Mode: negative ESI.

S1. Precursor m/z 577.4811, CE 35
[112.9252, 5]
[149.8854, 7]
[152.8643, 5]
[195.1384, 9] = C12H19O2-
[277.2162, 21] = C18H29O2-
[281.2479, 6] = C18H33O2-
[293.2825, 5] = C20H37O-
[295.2263, 61] = C18H31O3-
[297.2411, 11] = C18H33O3-
[299.2579, 17] = C18H35O3-
[577.4819, 100] = C36H65O5- (precursor)
Interpretation: Ion formula C36H65O5-; adduct and structure open. Likely class: Fatty Acyls. Estimated probability 0.97. RT = 3.6 min

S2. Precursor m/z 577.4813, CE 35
[82.0831, 8]
[195.1386, 20] = C12H19O2-
[277.2159, 13] = C18H29O2-
[279.2307, 10] = C18H31O2-
[295.2261, 24] = C18H31O3-
[297.2419, 17] = C18H33O3-
[299.2575, 16] = C18H35O3-
[374.9918, 8]
[474.1339, 8]
[577.4818, 100] = C36H65O5- (precursor)
Interpretation: Ion C36H65O5-, likely [M-H]- of C36H66O5; structure open. Likely class: Fatty Acyls. Estimated probability 0.92. RT = 3.5 min.
Structure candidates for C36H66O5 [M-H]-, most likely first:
  12-(12-hydroxyoctadec-2-enoyloxy)octadec-9-enoic acid, CCCCCCC(O)CCCCCCCCC=CC(=O)OC(CC=CCCCCCCCC(=O)O)CCCCCC, p=6%
  CCCCCCC(CCCCCCCCCCC(=O)O)OC(=O)CCCCCCCC=CCC1OC1CCCCC (in silico), p=6%
  CCCCCCCCCC(CCCCCCCC(=O)O)OC(=O)CCCCCCCC=CCC1OC1CCCCC (in silico), p=3%
  something else, p=85%

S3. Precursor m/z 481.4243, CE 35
[419.4242, 35] = C29H55O- loss of CH2O3
[463.4136, 20] = C30H55O3- loss of H2O
[467.5590, 3]
[481.4245, 100] = C30H57O4- (precursor)
Interpretation: Ion formula C30H57O4-; adduct and structure open. Likely class: Fatty Acyls. Estimated probability 0.98. RT = 3.5 min.
Structure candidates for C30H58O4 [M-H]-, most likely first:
  Equisetolic acid, O=C(O)CCCCCCCCCCCCCCCCCCCCCCCCCCCCC(=O)O, p=30%
  13,14-Dimethyloctacosanedioic acid, CC(CCCCCCCCCCCCCC(=O)O)C(C)CCCCCCCCCCCC(=O)O, p=15%
  2-ethyl-2,3-dihexylhexadecanedioic acid, CCCCCCC(CCCCCCCCCCCCC(=O)O)C(CC)(CCCCCC)C(=O)O, p=6%
  something else, p=49%

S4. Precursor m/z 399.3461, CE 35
[72.9925, 4] = C2HO3-
[75.0082, 7] = C2H3O3-
[83.0791, 1]
[135.8250, 1]
[147.1817, 1]
[178.7968, 1]
[204.8210, 1]
[237.8069, 1]
[323.3305, 2] = C22H43O- loss of C2H4O3
[353.3407, 2] = C23H45O2- loss of CH2O2
[399.3462, 100] = C24H47O4- (precursor)
Interpretation: Ion formula C24H47O4-; adduct and structure open. Estimated probability 0.96. RT = 3.5 min

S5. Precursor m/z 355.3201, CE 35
[101.0185, 8]
[238.9067, 8]
[309.1063, 8]
[309.3148, 56] = C21H41O- loss of CH2O2
[355.3203, 100] = C22H43O3- (precursor)
Interpretation: Ion formula C22H43O3-; adduct and structure open. Likely class: Fatty Acyls. Estimated probability 0.96. RT = 3.6 min

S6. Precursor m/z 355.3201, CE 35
[90.9097, 5]
[147.8467, 6]
[189.0176, 6]
[309.3148, 57] = C21H41O- loss of CH2O2
[328.6944, 6]
[355.3201, 100] = C22H43O3- (precursor)
Interpretation: Ion formula C22H43O3-; adduct and structure open. Likely class: Fatty Acyls. Estimated probability 0.91. RT = 3.5 min

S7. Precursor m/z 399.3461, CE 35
[72.9925, 4] = C2HO3-
[75.0082, 8] = C2H3O3-
[105.9418, 1]
[323.3308, 1] = C22H43O- loss of C2H4O3
[353.3411, 2] = C23H45O2- loss of CH2O2
[399.3460, 100] = C24H47O4- (precursor)
Interpretation: Ion formula C24H47O4-; adduct and structure open. Estimated probability 0.96. RT = 3.5 min

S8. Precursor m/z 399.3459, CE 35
[69.0057, 1]
[72.9925, 5] = C2HO3-
[75.0082, 5] = C2H3O3-
[209.0813, 2]
[226.8906, 2]
[260.2133, 1]
[353.3410, 2] = C23H45O2- loss of CH2O2
[369.1074, 1]
[399.3460, 100] = C24H47O4- (precursor)
Interpretation: Ion formula C24H47O4-; adduct and structure open. Estimated probability 0.96. RT = 3.7 min

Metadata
Source: Homo sapiens
Acquired on: Obitrap ID-X Tribrid
Run details: method: HILIC, negative ESI, metabolomics; decomposition stage: Skeletonised; time: 790 days post-mortem; material: tibial bone; clinical group: deceased body donor
Title: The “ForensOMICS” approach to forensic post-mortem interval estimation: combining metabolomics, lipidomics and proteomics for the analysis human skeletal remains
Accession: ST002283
